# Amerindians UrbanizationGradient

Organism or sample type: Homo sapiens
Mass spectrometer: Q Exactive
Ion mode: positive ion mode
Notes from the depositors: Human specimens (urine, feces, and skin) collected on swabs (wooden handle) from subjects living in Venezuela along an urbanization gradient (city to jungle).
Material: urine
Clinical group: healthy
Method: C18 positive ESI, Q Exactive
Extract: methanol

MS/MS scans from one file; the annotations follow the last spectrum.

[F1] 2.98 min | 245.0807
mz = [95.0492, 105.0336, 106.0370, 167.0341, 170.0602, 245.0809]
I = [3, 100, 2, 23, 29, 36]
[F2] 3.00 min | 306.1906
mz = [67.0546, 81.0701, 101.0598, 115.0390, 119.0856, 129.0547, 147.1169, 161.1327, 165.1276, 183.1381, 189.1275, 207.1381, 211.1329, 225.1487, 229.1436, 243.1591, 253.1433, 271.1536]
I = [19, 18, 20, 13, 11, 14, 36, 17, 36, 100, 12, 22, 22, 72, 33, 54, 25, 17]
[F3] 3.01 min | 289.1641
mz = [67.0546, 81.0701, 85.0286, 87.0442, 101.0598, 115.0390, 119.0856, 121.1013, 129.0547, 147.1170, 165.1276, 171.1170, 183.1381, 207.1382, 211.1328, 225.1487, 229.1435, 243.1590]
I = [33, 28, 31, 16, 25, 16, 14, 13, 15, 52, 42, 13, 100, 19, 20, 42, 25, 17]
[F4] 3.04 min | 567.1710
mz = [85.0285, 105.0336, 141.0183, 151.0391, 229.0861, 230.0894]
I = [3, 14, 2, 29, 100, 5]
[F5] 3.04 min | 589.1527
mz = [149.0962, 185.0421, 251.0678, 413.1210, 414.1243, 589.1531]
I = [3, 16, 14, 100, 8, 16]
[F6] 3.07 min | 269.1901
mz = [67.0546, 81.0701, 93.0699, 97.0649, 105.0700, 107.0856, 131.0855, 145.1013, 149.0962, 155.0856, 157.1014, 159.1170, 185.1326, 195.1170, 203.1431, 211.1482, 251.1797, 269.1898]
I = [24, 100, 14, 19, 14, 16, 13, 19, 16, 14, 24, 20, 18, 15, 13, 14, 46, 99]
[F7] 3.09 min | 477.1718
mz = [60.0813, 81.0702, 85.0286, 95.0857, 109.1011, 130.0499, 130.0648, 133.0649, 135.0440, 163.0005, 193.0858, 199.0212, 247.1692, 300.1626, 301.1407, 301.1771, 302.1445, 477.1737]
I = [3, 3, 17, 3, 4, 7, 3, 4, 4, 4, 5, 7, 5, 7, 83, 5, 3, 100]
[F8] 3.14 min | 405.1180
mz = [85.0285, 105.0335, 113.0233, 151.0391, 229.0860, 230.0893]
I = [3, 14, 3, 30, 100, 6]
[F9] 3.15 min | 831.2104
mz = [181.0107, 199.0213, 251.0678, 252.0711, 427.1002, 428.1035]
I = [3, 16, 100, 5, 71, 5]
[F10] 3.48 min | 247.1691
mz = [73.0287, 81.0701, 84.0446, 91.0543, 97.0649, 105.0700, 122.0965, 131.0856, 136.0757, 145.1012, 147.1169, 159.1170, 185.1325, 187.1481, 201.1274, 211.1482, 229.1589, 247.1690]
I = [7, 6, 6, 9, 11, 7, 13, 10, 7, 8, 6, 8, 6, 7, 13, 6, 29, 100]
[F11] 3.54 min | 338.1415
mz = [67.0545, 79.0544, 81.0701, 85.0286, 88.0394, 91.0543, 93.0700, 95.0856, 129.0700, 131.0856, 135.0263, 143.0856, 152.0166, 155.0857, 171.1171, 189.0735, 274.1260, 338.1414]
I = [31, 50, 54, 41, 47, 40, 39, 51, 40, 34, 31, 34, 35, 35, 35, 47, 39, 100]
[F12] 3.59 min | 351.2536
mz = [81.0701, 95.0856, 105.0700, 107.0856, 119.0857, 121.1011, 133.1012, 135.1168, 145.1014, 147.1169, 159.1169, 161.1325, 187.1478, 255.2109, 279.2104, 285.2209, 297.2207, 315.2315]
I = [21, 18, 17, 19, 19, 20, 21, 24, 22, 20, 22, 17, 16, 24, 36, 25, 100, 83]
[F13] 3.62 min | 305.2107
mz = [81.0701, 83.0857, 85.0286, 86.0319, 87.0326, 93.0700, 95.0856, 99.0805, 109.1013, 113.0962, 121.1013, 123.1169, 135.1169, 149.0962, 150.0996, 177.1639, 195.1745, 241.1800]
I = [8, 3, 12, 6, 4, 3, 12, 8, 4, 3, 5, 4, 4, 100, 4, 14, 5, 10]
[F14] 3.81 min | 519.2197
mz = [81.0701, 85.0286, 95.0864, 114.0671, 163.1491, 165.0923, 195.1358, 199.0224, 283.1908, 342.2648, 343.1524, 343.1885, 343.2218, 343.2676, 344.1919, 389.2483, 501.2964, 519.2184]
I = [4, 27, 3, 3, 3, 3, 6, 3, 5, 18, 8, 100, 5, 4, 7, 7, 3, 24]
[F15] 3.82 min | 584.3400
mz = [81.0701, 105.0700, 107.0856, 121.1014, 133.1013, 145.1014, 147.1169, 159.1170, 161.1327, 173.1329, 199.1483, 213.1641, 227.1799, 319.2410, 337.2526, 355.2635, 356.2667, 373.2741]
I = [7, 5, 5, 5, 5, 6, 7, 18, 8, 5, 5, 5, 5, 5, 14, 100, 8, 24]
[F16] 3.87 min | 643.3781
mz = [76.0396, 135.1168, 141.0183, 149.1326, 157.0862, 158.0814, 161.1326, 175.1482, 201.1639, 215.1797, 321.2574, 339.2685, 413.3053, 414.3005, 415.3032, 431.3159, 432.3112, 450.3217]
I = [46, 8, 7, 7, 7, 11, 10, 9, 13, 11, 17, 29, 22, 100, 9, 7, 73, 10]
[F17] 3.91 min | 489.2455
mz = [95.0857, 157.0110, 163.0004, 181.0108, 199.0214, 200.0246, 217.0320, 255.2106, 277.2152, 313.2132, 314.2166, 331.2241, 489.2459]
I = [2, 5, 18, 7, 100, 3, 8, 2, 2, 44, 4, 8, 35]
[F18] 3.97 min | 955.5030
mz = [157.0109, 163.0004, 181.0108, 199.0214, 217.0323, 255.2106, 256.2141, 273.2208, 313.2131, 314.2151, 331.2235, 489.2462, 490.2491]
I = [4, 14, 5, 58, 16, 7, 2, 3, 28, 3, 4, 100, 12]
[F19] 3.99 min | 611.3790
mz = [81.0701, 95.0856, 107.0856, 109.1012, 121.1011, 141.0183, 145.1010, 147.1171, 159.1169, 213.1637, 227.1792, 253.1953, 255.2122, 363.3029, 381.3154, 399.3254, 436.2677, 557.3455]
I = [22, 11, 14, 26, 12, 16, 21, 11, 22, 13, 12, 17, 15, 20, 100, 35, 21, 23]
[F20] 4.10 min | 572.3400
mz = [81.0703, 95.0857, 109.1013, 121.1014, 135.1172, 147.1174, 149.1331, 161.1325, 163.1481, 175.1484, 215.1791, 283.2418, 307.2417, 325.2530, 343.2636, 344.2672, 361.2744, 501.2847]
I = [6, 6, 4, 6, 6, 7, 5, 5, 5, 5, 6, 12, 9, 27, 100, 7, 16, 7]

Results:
F1 (245.0807): Composition C14H13O4+; not identified further. Estimated probability 1.00.
Fragment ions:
105.0336 C7H5O+ (loss of C7H8O3)
167.0341 C8H7O4+ (loss of C6H6)
245.0809 C14H13O4+ precursor
F2 (306.1906): Ion C14H28NO6+, likely [M+NH4]+ of C14H24O6; structure open.
Fragment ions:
67.0546 C5H7+
81.0701 C6H9+
101.0598 C5H9O2+
115.0390 C5H7O3+ (loss of C9H21NO3)
119.0856 C9H11+ (loss of C5H17NO6)
129.0547 C6H9O3+ (loss of C8H19NO3)
147.1169 C11H15+ (loss of C3H13NO6)
161.1327 C12H17+ (loss of C2H11NO6)
165.1276 C11H17O+ (loss of C3H11NO5)
183.1381 C11H19O2+ (loss of C3H9NO4)
189.1275 C13H17O+ (loss of CH11NO5)
207.1381 C13H19O2+ (loss of CH9NO4)
211.1329 C12H19O3+ (loss of C2H9NO3)
225.1487 C13H21O3+ (loss of CH7NO3)
229.1436 C12H21O4+ (loss of C2H7NO2)
243.1591 C13H23O4+ (loss of CH5NO2)
253.1433 C14H21O4+ (loss of 2 H2O + NH3)
271.1536 C14H23O5+ (loss of H2O + NH3)
F3 (289.1641): Ion C14H25O6+, likely [M+H]+ of C14H24O6; structure open.
Fragment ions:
67.0546 C5H7+
81.0701 C6H9+
85.0286 C4H5O2+
87.0442 C4H7O2+
101.0598 C5H9O2+ (loss of C9H16O4)
115.0390 C5H7O3+ (loss of C9H18O3)
119.0856 C9H11+ (loss of C5H14O6)
121.1013 C9H13+ (loss of C5H12O6)
129.0547 C6H9O3+ (loss of C8H16O3)
147.1170 C11H15+ (loss of C3H10O6)
165.1276 C11H17O+ (loss of C3H8O5)
171.1170 C13H15+ (loss of CH10O6)
183.1381 C11H19O2+ (loss of C3H6O4)
207.1382 C13H19O2+ (loss of CH6O4)
211.1328 C12H19O3+ (loss of C2H6O3)
225.1487 C13H21O3+ (loss of CH2O2 + H2O)
229.1435 C12H21O4+ (loss of C2H4O2)
243.1590 C13H23O4+ (loss of CH2O2)
F4 (567.1710): Composition C26H31O14+; not identified further. Estimated probability 1.00.
Fragment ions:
105.0336 C7H5O+
151.0391 C8H7O3+
229.0861 C14H13O3+
F5 (589.1527): Ion C26H30NaO14+, likely [M+Na]+ of C26H30O14; structure open.
Fragment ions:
185.0421 C6H10NaO5+
251.0678 C14H12NaO3+
413.1210 C20H22NaO8+ (loss of C6H8O6)
589.1531 C26H30NaO14+ precursor
F6 (269.1901): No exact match. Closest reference: Dehydroepiandrosterone, CC12CCC3C(CC=C4CC(O)CCC43C)C1CCC2=O ([M+H-H2O]+ 271.2056), shifted by -2.0157 (-H2). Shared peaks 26, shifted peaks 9. Ion formula C19H25O+. The scaffold is a hypothesis.
Fragment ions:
67.0546 C5H7+
81.0701 C6H9+ (loss of C13H16O)
93.0699 C7H9+ (loss of C12H16O)
97.0649 C6H9O+ (loss of C13H16)
105.0700 C8H9+ (loss of C11H16O)
107.0856 C8H11+ (loss of C11H14O)
131.0855 C10H11+ (loss of C9H14O)
145.1013 C11H13+ (loss of C8H12O)
155.0856 C12H11+ (loss of C7H14O)
157.1014 C12H13+ (loss of C7H12O)
159.1170 C12H15+ (loss of C7H10O)
185.1326 C14H17+ (loss of C5H8O)
195.1170 C15H15+ (loss of C4H10O)
211.1482 C16H19+ (loss of C3H6O)
251.1797 C19H23+ (loss of H2O)
269.1898 C19H25O+ precursor
F7 (477.1718): Ion C22H30NaO10+, likely [M+Na]+ of C22H30O10; structure open. Estimated probability 0.94.
Fragment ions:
85.0286 C4H5O2+
109.1011 C8H13+
133.0649 C9H9O+
135.0440 C8H7O2+
163.0005 C6H4NaO4+
193.0858 C11H13O3+
199.0212 C6H8NaO6+
247.1692 C16H23O2+
301.1407 C16H22NaO4+ (loss of C6H8O6)
301.1771 C17H26NaO3+ (loss of C5H4O7)
477.1737 C22H30NaO10+ precursor
F8 (405.1180): Ion C20H21O9+, likely [M+H]+ of C20H20O9; structure open.
Fragment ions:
105.0335 C7H5O+
151.0391 C8H7O3+
229.0860 C14H13O3+ (loss of C6H8O6)
Structure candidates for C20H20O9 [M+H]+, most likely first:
COc1ccc(C(=O)c2ccccc2)c(OC2OC(C(=O)O)C(O)C(O)C2O)c1 (in silico): 0.20
something else: 0.80
F9 (831.2104): Composition C40H40NaO18+; not identified further. Likely class: Stilbenes.
Fragment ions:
199.0213 C6H8NaO6+
251.0678 C14H12NaO3+
427.1002 C20H20NaO9+
F10 (247.1691): Composition C16H23O2+; not identified further.
Fragment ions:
73.0287 C3H5O2+ (loss of C13H18)
81.0701 C6H9+ (loss of C10H14O2)
91.0543 C7H7+ (loss of C9H16O2)
97.0649 C6H9O+ (loss of C10H14O)
105.0700 C8H9+ (loss of C8H14O2)
131.0856 C10H11+ (loss of C6H12O2)
145.1012 C11H13+ (loss of C5H10O2)
147.1169 C11H15+ (loss of C5H8O2)
159.1170 C12H15+ (loss of C4H8O2)
185.1325 C14H17+ (loss of C2H6O2)
187.1481 C14H19+ (loss of C2H4O2)
201.1274 C14H17O+ (loss of C2H6O)
211.1482 C16H19+ (loss of 2 H2O)
229.1589 C16H21O+ (loss of H2O)
247.1690 C16H23O2+ precursor
Structure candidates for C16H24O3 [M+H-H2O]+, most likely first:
dinor-OPDA, CCC=CCC1C(=O)C=CC1CCCCCC(=O)O: 0.07
Craterellone F, C=C1C=CC2CC(C)CC(O)C2C1(C)C(=O)CCO: 0.03
something else: 0.90
F11 (338.1415): Composition C17H24NO4S+; not identified further.
Fragment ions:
67.0545 C5H7+
79.0544 C6H7+
81.0701 C6H9+
85.0286 C4H5O2+
88.0394 C3H6NO2+
91.0543 C7H7+
93.0700 C7H9+
95.0856 C7H11+
129.0700 C10H9+
131.0856 C10H11+
135.0263 C8H7S+
143.0856 C11H11+ (loss of C6H13NO4S)
152.0166 C7H6NOS+ (loss of C10H18O3)
155.0857 C12H11+ (loss of C5H13NO4S)
171.1171 C13H15+ (loss of C4H9NO4S)
189.0735 C12H13S+ (loss of C5H11NO4)
274.1260 C16H20NOS+ (loss of CH2O2 + H2O)
338.1414 C17H24NO4S+ precursor
F12 (351.2536): Level 3: related to the [M+H-H2O]+ ion of 5beta-Bufol, CC(CCCC(C)(O)CO)C1CCC2C3C(O)CC4CC(O)CCC4(C)C3CC(O)C12C, with -C6H12 (-84.0939 Da). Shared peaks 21, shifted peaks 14. That gives C21H35O4+. The link is tentative.
Fragment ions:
95.0856 C7H11+
105.0700 C8H9+
107.0856 C8H11+
119.0857 C9H11+
121.1011 C9H13+
133.1012 C10H13+
135.1168 C10H15+
145.1014 C11H13+
147.1169 C11H15+
159.1169 C12H15+ (loss of C9H20O4)
161.1325 C12H17+ (loss of C9H18O4)
187.1478 C14H19+ (loss of C7H16O4)
255.2109 C19H27+ (loss of C2H8O4)
279.2104 C21H27+ (loss of H8O4)
297.2207 C21H29O+ (loss of 3 H2O)
315.2315 C21H31O2+ (loss of 2 H2O)
F13 (305.2107): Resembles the [M+H]+ spectrum of 5'-Carboxy-alpha-chromanol (Cc1c(C)c2c(c(C)c1O)CCC(C)(CCCC(C)C(=O)O)O2, m/z 321.2060); the precursor differs by -O. (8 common, 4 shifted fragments) Formula C19H28O3, [M+H]+. The scaffold is a hypothesis.
Fragment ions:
81.0701 C6H9+
83.0857 C6H11+
93.0700 C7H9+
95.0856 C7H11+
109.1013 C8H13+ (loss of C11H16O3)
121.1013 C9H13+ (loss of C10H16O3)
123.1169 C9H15+ (loss of C10H14O3)
135.1169 C10H15+ (loss of C9H14O3)
149.0962 C10H13O+ (loss of C9H16O2)
F14 (519.2197): Ion C25H36NaO10+, likely [M+Na]+ of C25H36O10; structure open.
Fragment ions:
81.0701 C6H9+
85.0286 C4H5O2+
195.1358 C10H20NaO2+
283.1908 C16H27O4+
343.1885 C19H28NaO4+ (loss of C6H8O6)
519.2184 C25H36NaO10+ precursor
Structure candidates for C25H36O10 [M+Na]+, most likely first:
alpha-CMBHC glucuronide, Cc1c(C)c2c(c(C)c1OC1OC(C(=O)O)C(O)C(O)C1O)CCC(C)(CCCC(C)C(=O)O)O2: 0.10
something else: 0.90
F15 (584.3400): Ion C30H50NO10+, likely [M+NH4]+ of C30H46O10; structure open. Likely class: Steroids and steroid derivatives. Estimated probability 0.94.
Fragment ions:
81.0701 C6H9+
105.0700 C8H9+
107.0856 C8H11+
121.1014 C9H13+
133.1013 C10H13+
145.1014 C11H13+
147.1169 C11H15+
159.1170 C12H15+
161.1327 C12H17+
173.1329 C13H17+
199.1483 C15H19+
213.1641 C16H21+
227.1799 C17H23+
319.2410 C24H31+
355.2635 C24H35O2+
373.2741 C24H37O3+
F16 (643.3781): Ion C32H55N2O11+, likely [M+NH4]+ of C32H51NO11; structure open. Likely class: Steroids and steroid derivatives.
Fragment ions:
76.0396 C2H6NO2+
135.1168 C10H15+
141.0183 C6H5O4+
149.1326 C11H17+
157.0862 C8H13O3+
158.0814 C7H12NO3+
161.1326 C12H17+
175.1482 C13H19+
201.1639 C15H21+
215.1797 C16H23+
321.2574 C24H33+
339.2685 C24H35O+
413.3053 C27H41O3+
414.3005 C26H40NO3+
431.3159 C27H43O4+
432.3112 C26H42NO4+
450.3217 C26H44NO5+ (loss of C6H11NO6)
Structure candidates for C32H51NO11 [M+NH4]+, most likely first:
Glycochenodeoxycholic acid 3-glucuronide, CC(CCC(=O)NCC(=O)O)C1CCC2C3C(O)CC4CC(OC5OC(C(=O)O)C(O)C(O)C5O)CCC4(C)C3CCC12C: 0.30
something else: 0.70
F17 (489.2455): Composition C25H38NaO8+; not identified further. Likely class: Steroids and steroid derivatives.
Fragment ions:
157.0110 C4H6NaO5+
163.0004 C6H4NaO4+
181.0108 C6H6NaO5+
199.0214 C6H8NaO6+
217.0320 C6H10NaO7+
313.2132 C19H30NaO2+ (loss of C6H8O6)
331.2241 C19H32NaO3+ (loss of C6H6O5)
489.2459 C25H38NaO8+ precursor
F18 (955.5030): Composition C50H76NaO16+; not identified further. Likely class: Steroids and steroid derivatives.
Fragment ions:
163.0004 C6H4NaO4+
181.0108 C6H6NaO5+
199.0214 C6H8NaO6+
217.0323 C6H10NaO7+
255.2106 C19H27+
313.2131 C19H30NaO2+
F19 (611.3790): Composition C33H55O10+; not identified further. Likely class: Steroids and steroid derivatives. Estimated probability 0.93.
Fragment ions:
81.0701 C6H9+
95.0856 C7H11+
107.0856 C8H11+
109.1012 C8H13+
121.1011 C9H13+
141.0183 C6H5O4+
145.1010 C11H13+
147.1171 C11H15+
159.1169 C12H15+
213.1637 C16H21+
227.1792 C17H23+
253.1953 C19H25+
381.3154 C27H41O+
399.3254 C27H43O2+
557.3455 C33H49O7+ (loss of 3 H2O)
F20 (572.3400): Ion C29H50NO10+, likely [M+NH4]+ of C29H46O10; structure open. Likely class: Steroids and steroid derivatives. Estimated probability 0.98.
Fragment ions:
81.0703 C6H9+
95.0857 C7H11+
109.1013 C8H13+
121.1014 C9H13+
135.1172 C10H15+
147.1174 C11H15+
149.1331 C11H17+
161.1325 C12H17+
163.1481 C12H19+
175.1484 C13H19+
215.1791 C16H23+
283.2418 C21H31+
307.2417 C23H31+
343.2636 C23H35O2+
361.2744 C23H37O3+
501.2847 C29H41O7+ (loss of H9NO3)
Structure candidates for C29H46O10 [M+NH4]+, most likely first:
CC(CC(=O)O)C1CCC2C3C(O)CC4CC(OC5OC(C(=O)O)C(O)C(O)C5O)CCC4(C)C3CCC12C: 0.11
CC(CC(=O)OC1OC(C(=O)O)C(O)C(O)C1O)C1CCC2C3C(O)CC4CC(O)CCC4(C)C3CCC12C: 0.04
something else: 0.85
